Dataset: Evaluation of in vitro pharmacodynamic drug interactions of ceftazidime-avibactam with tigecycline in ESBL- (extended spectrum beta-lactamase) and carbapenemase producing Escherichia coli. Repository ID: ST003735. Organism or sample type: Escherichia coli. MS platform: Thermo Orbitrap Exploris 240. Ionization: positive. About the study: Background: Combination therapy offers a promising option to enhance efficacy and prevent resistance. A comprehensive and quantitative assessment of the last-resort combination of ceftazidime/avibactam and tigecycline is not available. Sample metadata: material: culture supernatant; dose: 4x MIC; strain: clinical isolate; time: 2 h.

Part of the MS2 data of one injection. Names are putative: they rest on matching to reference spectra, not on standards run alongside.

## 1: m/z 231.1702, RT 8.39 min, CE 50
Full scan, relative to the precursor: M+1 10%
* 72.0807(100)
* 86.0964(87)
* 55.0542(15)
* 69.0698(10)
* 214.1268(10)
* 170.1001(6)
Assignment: [M+H]+ of C11H22N2O3. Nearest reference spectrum ValylIsoleucine, CCC(C)C(NC(=O)C(N)C(C)C)C(=O)O; the fit is partial, so an isomer is as likely. Class: Carboxylic acids and derivatives.
Peak assignments: m/z 86.0964 C5H12N+ | m/z 72.0807 C4H10N+ | m/z 55.0542 C4H7+

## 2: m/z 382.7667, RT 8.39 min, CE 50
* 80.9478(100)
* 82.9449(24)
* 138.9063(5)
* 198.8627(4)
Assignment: Unassigned.

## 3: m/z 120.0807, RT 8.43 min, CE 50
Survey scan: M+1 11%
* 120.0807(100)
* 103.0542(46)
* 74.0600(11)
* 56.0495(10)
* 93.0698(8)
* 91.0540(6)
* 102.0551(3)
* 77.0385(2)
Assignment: The ion is C8H10N+. Possibly formed in the source. (p = 1.00).
Peak assignments: m/z 120.0807 precursor | m/z 103.0542 C8H7+ | m/z 93.0698 C7H9+ | m/z 91.0540 C7H7+ | m/z 77.0385 C6H5+ | m/z 56.0495 C3H6N+
